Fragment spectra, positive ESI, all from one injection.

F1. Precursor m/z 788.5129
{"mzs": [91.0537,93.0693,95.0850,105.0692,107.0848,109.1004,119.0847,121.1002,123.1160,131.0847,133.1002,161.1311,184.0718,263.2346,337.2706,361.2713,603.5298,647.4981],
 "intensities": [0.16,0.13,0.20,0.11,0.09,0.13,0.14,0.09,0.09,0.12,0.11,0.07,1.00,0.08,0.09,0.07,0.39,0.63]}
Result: Ion formula C45H75NO8P+; adduct and structure open. tR 3002 s.
Peaks: 91.0537: C7H7+; 93.0693: C7H9+; 95.0850: C7H11+; 105.0692: C8H9+; 107.0848: C8H11+; 109.1004: C8H13+; 119.0847: C9H11+; 121.1002: C9H13+; 123.1160: C9H15+; 131.0847: C10H11+; 133.1002: C10H13+; 161.1311: C12H17+; 184.0718: C5H15NO4P+; 263.2346: C18H31O+; 337.2706: C21H37O3+; 361.2713: C23H37O3+; 603.5298: C39H71O4+ loss of C6H4NO4P; 647.4981: C43H67O4+ loss of C2H8NO4P

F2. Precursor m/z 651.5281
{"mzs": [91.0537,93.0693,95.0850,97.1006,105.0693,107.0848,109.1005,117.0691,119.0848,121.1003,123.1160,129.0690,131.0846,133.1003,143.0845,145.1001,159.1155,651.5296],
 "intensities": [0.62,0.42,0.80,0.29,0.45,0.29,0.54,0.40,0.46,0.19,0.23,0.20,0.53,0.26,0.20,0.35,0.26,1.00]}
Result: Ion formula C43H71O4+; adduct and structure open. tR 2829 s.
Peaks: 91.0537: C7H7+; 93.0693: C7H9+; 95.0850: C7H11+; 97.1006: C7H13+; 105.0693: C8H9+; 107.0848: C8H11+; 109.1005: C8H13+; 117.0691: C9H9+; 119.0848: C9H11+; 121.1003: C9H13+; 123.1160: C9H15+; 129.0690: C10H9+; 131.0846: C10H11+; 133.1003: C10H13+; 143.0845: C11H11+; 145.1001: C11H13+; 159.1155: C12H15+; 651.5296: precursor

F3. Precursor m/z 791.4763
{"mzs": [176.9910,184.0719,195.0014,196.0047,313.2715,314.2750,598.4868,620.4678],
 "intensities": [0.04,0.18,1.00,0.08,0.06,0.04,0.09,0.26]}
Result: C42H73NaO10P+; most likely C42H73O10P as [M+Na]+. No structure assigned. tR 2366 s.
Peaks: 184.0719: C9H12O4+•; 195.0014: C3H9NaO6P+; 313.2715: C19H37O3+

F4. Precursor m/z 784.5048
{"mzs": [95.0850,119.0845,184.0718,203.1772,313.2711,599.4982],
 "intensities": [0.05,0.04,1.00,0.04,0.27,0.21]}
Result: C42H75NO10P+; most likely C42H74NO10P as [M+H]+. No structure assigned. tR 2607 s.
Peaks: 95.0850: C7H11+; 119.0845: C9H11+; 184.0718: C5H15NO4P+; 313.2711: C19H37O3+; 599.4982: C39H67O4+ loss of C3H8NO6P

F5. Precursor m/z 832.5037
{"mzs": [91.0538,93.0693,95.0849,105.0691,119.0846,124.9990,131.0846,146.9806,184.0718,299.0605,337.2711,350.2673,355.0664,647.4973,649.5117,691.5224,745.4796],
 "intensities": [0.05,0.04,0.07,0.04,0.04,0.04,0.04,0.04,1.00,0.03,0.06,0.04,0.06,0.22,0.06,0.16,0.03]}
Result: [M+H]+ of PS 40:8, C46H74NO10P. tR 2206 s.
Peaks: 91.0538: C7H7+; 95.0849: C7H11+; 131.0846: C10H11+; 184.0718: C5H15NO4P+; 337.2711: C21H37O3+; 691.5224: C45H71O5+ loss of CH4NO5P

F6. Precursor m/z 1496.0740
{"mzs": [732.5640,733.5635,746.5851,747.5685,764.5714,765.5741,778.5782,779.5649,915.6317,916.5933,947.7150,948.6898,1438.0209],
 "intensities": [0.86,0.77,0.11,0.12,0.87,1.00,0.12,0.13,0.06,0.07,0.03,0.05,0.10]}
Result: No confident match or formula. tR 3101 s.

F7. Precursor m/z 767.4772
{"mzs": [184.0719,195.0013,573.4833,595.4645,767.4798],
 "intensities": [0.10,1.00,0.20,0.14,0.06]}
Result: C40H73NaO10P+; most likely C40H73O10P as [M+Na]+. No structure assigned. tR 2308 s.
Peaks: 195.0013: C3H9NaO6P+; 767.4798: precursor

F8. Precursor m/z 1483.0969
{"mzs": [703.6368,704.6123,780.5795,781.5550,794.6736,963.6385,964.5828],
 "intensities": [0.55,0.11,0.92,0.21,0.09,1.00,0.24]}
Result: Unassigned. tR 2993 s.

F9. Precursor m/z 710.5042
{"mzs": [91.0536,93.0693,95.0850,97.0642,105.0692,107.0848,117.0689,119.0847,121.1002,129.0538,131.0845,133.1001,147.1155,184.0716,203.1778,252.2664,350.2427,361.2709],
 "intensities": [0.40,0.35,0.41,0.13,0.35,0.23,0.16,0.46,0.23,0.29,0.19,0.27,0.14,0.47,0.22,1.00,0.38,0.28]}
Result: Ion formula C40H73NO7P+; adduct and structure open. tR 3193 s.
Peaks: 91.0536: C7H7+; 93.0693: C7H9+; 95.0850: C7H11+; 97.0642: C6H9O+; 105.0692: C8H9+; 107.0848: C8H11+; 117.0689: C9H9+; 119.0847: C9H11+; 121.1002: C9H13+; 129.0538: C6H9O3+; 131.0845: C10H11+; 133.1001: C10H13+; 147.1155: C11H15+; 184.0716: C5H15NO4P+; 203.1778: C15H23+; 252.2664: C17H34N+; 350.2427: C17H37NO4P+; 361.2709: C23H37O3+

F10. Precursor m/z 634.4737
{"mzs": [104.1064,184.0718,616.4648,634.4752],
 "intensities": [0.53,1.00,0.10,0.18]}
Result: C34H69NO7P+; most likely C34H68NO7P as [M+H]+. No structure assigned. tR 2725 s.
Peaks: 104.1064: C5H14NO+; 184.0718: C5H15NO4P+; 616.4648: C34H67NO6P+ loss of H2O; 634.4752: precursor

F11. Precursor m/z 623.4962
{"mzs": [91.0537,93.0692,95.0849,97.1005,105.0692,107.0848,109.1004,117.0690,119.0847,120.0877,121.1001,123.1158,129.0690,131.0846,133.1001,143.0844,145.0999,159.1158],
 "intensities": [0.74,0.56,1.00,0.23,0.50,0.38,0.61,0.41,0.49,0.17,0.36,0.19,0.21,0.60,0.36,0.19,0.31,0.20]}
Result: Ion formula C41H67O4+; adduct and structure open. tR 2386 s.
Peaks: 91.0537: C7H7+; 93.0692: C7H9+; 95.0849: C7H11+; 97.1005: C7H13+; 105.0692: C8H9+; 107.0848: C8H11+; 109.1004: C8H13+; 117.0690: C9H9+; 119.0847: C9H11+; 121.1001: C9H13+; 123.1158: C9H15+; 129.0690: C10H9+; 131.0846: C10H11+; 133.1001: C10H13+; 143.0844: C11H11+; 145.0999: C11H13+; 159.1158: C12H15+

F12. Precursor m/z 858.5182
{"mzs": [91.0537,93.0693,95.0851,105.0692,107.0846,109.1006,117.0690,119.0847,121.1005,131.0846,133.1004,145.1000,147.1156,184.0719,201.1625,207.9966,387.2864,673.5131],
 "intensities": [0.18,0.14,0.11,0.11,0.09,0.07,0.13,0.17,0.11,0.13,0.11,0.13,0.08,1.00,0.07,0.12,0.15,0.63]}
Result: Fragments are those of a phosphatidylserine. Mass fits PS 42:9, C48H76NO10P, as [M+H]+. tR 2381 s.
Peaks: 91.0537: C7H7+; 93.0693: C7H9+; 95.0851: C7H11+; 105.0692: C8H9+; 107.0846: C8H11+; 109.1006: C8H13+; 117.0690: C9H9+; 119.0847: C9H11+; 121.1005: C9H13+; 131.0846: C10H11+; 133.1004: C10H13+; 145.1000: C11H13+; 147.1156: C11H15+; 201.1625: C15H21+; 387.2864: C25H39O3+

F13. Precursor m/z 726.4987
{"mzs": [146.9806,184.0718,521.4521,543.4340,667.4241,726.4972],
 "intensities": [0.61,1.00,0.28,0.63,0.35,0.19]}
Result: Ion formula C38H74NNaO8P+; adduct and structure open. Class: Glycerophospholipids. tR 2785 s.
Peaks: 146.9806: C2H5NaO4P+; 543.4340: C33H60NaO4+ loss of C5H14NO4P; 667.4241: C35H65NaO8P+ loss of C3H9N; 726.4972: precursor

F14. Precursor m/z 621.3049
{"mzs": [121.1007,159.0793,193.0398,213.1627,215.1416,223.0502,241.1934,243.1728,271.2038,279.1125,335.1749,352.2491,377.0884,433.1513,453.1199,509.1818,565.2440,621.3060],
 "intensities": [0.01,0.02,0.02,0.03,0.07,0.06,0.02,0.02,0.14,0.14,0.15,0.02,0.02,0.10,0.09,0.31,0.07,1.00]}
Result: C33H51O7P2+; most likely C33H50O7P2 as [M+H]+. No structure assigned. tR 2128 s.
Chance of each structure for C33H50O7P2 [M+H]+: CC(C)(C)c1ccc(OP2OCC3(CO2)COP(=O)(Oc2ccc(C(C)(C)C)cc2C(C)(C)C)OC3)c(C(C)(C)C)c1, p=0.30; CC(C)(C)c1ccc(OP2(=O)OCC3(CO2)COP(=O)(c2ccc(C(C)(C)C)cc2C(C)(C)C)OC3)c(C(C)(C)C)c1 (in silico), p=0.04; not listed, p=0.66
Peaks: 121.1007: C9H13+; 159.0793: C11H11O+; 213.1627: C16H21+; 215.1416: C15H19O+; 223.0502: C11H12O3P+; 241.1934: C18H25+; 243.1728: C17H23O+; 271.2038: C19H27O+; 279.1125: C15H20O3P+; 335.1749: C19H28O3P+; 377.0884: C15H23O7P2+; 433.1513: C19H31O7P2+ loss of C14H20; 453.1199: C21H27O7P2+ loss of C12H24; 509.1818: C25H35O7P2+ loss of C8H16; 565.2440: C29H43O7P2+ loss of C4H8; 621.3060: precursor

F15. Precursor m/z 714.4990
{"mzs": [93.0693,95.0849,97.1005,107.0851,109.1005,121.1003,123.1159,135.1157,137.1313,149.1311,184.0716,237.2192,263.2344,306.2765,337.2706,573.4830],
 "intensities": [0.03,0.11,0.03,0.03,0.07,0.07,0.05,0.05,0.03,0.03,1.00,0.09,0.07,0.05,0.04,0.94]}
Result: Ion formula C39H73NO8P+; adduct and structure open. tR 2981 s.
Peaks: 95.0849: C7H11+; 109.1005: C8H13+; 121.1003: C9H13+; 123.1159: C9H15+; 135.1157: C10H15+; 184.0716: C5H15NO4P+; 237.2192: C16H29O+; 263.2344: C18H31O+; 306.2765: C20H36NO+; 573.4830: C37H65O4+ loss of C2H8NO4P

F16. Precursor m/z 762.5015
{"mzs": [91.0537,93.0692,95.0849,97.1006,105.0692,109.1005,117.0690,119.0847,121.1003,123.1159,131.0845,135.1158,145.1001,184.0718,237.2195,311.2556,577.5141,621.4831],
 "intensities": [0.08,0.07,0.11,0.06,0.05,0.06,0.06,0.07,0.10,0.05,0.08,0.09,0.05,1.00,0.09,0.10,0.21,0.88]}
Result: Ion formula C43H73NO8P+; adduct and structure open. tR 2906 s.
Peaks: 91.0537: C7H7+; 93.0692: C7H9+; 95.0849: C7H11+; 97.1006: C7H13+; 105.0692: C8H9+; 109.1005: C8H13+; 117.0690: C9H9+; 119.0847: C9H11+; 121.1003: C9H13+; 123.1159: C9H15+; 131.0845: C10H11+; 135.1158: C10H15+; 145.1001: C11H13+; 184.0718: C5H15NO4P+; 237.2195: C16H29O+; 311.2556: C19H35O3+; 577.5141: C37H69O4+ loss of C6H4NO4P; 621.4831: C41H65O4+ loss of C2H8NO4P

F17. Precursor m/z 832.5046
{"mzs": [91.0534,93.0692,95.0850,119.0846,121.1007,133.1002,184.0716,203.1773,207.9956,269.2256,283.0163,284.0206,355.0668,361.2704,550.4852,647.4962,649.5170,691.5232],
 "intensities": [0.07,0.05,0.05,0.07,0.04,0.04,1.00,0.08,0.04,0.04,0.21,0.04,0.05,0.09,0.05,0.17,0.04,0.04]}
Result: [M+H]+ of PS 40:8, C46H74NO10P. tR 2398 s.
Peaks: 91.0534: C7H7+; 93.0692: C7H9+; 95.0850: C7H11+; 119.0846: C9H11+; 121.1007: C9H13+; 184.0716: C5H15NO4P+; 203.1773: C15H23+; 361.2704: C23H37O3+; 649.5170: C43H69O4+ loss of C3H6NO6P

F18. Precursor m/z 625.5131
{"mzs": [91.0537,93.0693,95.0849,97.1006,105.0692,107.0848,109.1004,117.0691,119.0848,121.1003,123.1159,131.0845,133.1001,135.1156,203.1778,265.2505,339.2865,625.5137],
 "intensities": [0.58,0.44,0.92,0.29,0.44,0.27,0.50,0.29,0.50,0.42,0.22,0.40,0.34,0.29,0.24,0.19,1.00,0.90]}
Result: Ion formula C41H69O4+; adduct and structure open. Class: Glycerolipids. tR 2573 s.
Peaks: 91.0537: C7H7+; 93.0693: C7H9+; 95.0849: C7H11+; 97.1006: C7H13+; 105.0692: C8H9+; 107.0848: C8H11+; 109.1004: C8H13+; 117.0691: C9H9+; 119.0848: C9H11+; 121.1003: C9H13+; 123.1159: C9H15+; 131.0845: C10H11+; 133.1001: C10H13+; 135.1156: C10H15+; 203.1778: C15H23+; 265.2505: C18H33O+; 339.2865: C21H39O3+; 625.5137: precursor

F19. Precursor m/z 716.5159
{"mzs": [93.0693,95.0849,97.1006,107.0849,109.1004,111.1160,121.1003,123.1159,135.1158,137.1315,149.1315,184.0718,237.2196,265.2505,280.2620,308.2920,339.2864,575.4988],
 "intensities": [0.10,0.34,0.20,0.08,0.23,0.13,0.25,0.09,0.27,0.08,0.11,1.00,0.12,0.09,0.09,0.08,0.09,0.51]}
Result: Ion formula C39H75NO8P+; adduct and structure open. tR 3171 s.
Peaks: 93.0693: C7H9+; 95.0849: C7H11+; 97.1006: C7H13+; 107.0849: C8H11+; 109.1004: C8H13+; 111.1160: C8H15+; 121.1003: C9H13+; 123.1159: C9H15+; 135.1158: C10H15+; 137.1315: C10H17+; 149.1315: C11H17+; 184.0718: C5H15NO4P+; 237.2196: C16H29O+; 265.2505: C18H33O+; 280.2620: C18H34NO+; 308.2920: C20H38NO+; 339.2864: C21H39O3+; 575.4988: C37H67O4+ loss of C2H8NO4P

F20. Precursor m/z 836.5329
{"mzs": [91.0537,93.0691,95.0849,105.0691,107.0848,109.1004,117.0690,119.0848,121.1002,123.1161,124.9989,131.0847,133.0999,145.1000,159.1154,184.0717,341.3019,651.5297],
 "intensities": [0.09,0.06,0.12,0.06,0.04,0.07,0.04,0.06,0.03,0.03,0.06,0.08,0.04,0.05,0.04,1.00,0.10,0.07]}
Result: C46H79NO10P+; most likely C46H78NO10P as [M+H]+. No structure assigned. tR 2853 s.
Peaks: 91.0537: C7H7+; 93.0691: C7H9+; 95.0849: C7H11+; 105.0691: C8H9+; 107.0848: C8H11+; 109.1004: C8H13+; 117.0690: C9H9+; 119.0848: C9H11+; 124.9989: C2H6O4P+; 131.0847: C10H11+; 133.0999: C10H13+; 145.1000: C11H13+; 184.0717: C5H15NO4P+; 341.3019: C21H41O3+

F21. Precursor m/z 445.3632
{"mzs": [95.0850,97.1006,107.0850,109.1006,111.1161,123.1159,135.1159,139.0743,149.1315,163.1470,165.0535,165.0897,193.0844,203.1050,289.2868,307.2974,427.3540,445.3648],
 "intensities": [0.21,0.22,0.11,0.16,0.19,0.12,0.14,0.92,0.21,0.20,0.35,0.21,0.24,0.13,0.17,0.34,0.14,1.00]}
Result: Ion formula C29H49O3+; adduct and structure open. tR 2410 s.
Peaks: 95.0850: C7H11+; 97.1006: C7H13+; 107.0850: C8H11+; 109.1006: C8H13+; 111.1161: C8H15+; 123.1159: C9H15+; 135.1159: C10H15+; 139.0743: C8H11O2+; 149.1315: C11H17+; 163.1470: C12H19+; 165.0535: C9H9O3+; 165.0897: C10H13O2+; 193.0844: C11H13O3+; 203.1050: C13H15O2+; 289.2868: C21H37+ loss of C8H12O3; 307.2974: C21H39O+ loss of C8H10O2; 427.3540: C29H47O2+ loss of H2O; 445.3648: precursor

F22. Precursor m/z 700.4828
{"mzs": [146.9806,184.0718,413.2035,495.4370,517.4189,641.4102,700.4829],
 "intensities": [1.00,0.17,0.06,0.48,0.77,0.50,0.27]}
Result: Lipid PC 28:0 (C36H72NO8P, [M+Na]+), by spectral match. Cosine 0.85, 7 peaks. tR 2718 s.
Peaks: 146.9806: C2H5NaO4P+; 413.2035: C19H35NaO6P+; 517.4189: C31H58NaO4+ loss of C5H14NO4P; 641.4102: C33H63NaO8P+ loss of C3H9N; 700.4829: precursor

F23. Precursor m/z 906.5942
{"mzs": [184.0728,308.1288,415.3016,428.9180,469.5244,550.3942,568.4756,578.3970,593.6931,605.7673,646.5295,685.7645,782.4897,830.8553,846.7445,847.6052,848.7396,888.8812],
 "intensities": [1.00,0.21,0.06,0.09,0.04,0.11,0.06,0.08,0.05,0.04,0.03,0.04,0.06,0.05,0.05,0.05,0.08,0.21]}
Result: [M+H]+ of PC 46:12, C54H84NO8P (rule-based lipid annotation). tR 3016 s.
Peaks: 184.0728: C5H15NO4P+; 578.3970: C40H52NO2+

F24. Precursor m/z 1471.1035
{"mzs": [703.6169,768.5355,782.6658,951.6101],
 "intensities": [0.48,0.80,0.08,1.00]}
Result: No confident match or formula. tR 3008 s.

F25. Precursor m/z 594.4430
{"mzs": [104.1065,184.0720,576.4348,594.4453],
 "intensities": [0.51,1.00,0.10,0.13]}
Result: Level 3: LPC 23:0 | C31H64NO7P | [M+H]+. The spectrum gives chain length, not branching or attachment site. tR 2444 s.
Peaks: 104.1065: C5H14NO+; 184.0720: C5H15NO4P+; 576.4348: C31H63NO6P+ loss of H2O; 594.4453: precursor

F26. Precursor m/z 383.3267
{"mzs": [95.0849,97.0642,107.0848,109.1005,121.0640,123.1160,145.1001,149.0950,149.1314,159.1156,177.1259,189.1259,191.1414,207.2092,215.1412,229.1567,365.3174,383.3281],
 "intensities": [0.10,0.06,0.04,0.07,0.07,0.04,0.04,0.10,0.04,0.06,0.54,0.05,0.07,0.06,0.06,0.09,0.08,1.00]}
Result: Ion formula C27H43O+; adduct and structure open. tR 2832 s.
Peaks: 95.0849: C7H11+; 97.0642: C6H9O+; 107.0848: C8H11+; 109.1005: C8H13+; 121.0640: C8H9O+; 123.1160: C9H15+; 145.1001: C11H13+; 149.0950: C10H13O+; 149.1314: C11H17+; 159.1156: C12H15+; 177.1259: C12H17O+; 189.1259: C13H17O+ loss of C14H26; 191.1414: C13H19O+ loss of C14H24; 207.2092: C15H27+ loss of C12H16O; 215.1412: C15H19O+ loss of C12H24; 229.1567: C16H21O+ loss of C11H22; 365.3174: C27H41+ loss of H2O; 383.3281: precursor

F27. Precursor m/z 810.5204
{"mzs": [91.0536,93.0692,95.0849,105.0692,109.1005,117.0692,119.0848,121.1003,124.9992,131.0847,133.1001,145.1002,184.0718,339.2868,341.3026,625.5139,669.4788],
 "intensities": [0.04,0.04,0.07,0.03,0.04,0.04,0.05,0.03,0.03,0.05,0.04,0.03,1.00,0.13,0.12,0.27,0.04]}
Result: C44H77NO10P+; most likely C44H76NO10P as [M+H]+. No structure assigned. tR 2742 s.
Peaks: 91.0536: C7H7+; 93.0692: C7H9+; 95.0849: C7H11+; 119.0848: C9H11+; 131.0847: C10H11+; 184.0718: C5H15NO4P+; 339.2868: C21H39O3+; 341.3026: C21H41O3+

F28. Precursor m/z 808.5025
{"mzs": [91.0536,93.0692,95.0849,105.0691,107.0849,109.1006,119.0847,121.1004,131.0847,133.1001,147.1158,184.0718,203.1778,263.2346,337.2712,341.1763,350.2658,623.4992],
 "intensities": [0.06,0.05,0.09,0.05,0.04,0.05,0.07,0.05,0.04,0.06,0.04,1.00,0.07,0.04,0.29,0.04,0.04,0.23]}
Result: C44H75NO10P+; most likely C44H74NO10P as [M+H]+. No structure assigned. tR 2343 s.
Peaks: 91.0536: C7H7+; 93.0692: C7H9+; 95.0849: C7H11+; 105.0691: C8H9+; 107.0849: C8H11+; 109.1006: C8H13+; 119.0847: C9H11+; 121.1004: C9H13+; 133.1001: C10H13+; 184.0718: C5H15NO4P+; 203.1778: C15H23+; 263.2346: C18H31O+; 337.2712: C21H37O3+

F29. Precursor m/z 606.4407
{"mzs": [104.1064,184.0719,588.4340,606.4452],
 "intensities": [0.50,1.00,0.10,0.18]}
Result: C32H65NO7P+; most likely C32H64NO7P as [M+H]+. No structure assigned. Class: Glycerophospholipids. tR 2175 s.
Peaks: 104.1064: C5H14NO+; 184.0719: C5H15NO4P+; 588.4340: C32H63NO6P+ loss of H2O; 606.4452: precursor

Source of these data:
Organism or sample type: Mus musculus
Sample metadata: method: LC-MS/MS lipidomics, HSS T3 column, Velos Orbitrap, positive mode; material: lung; strain: C57BL/6J
Project: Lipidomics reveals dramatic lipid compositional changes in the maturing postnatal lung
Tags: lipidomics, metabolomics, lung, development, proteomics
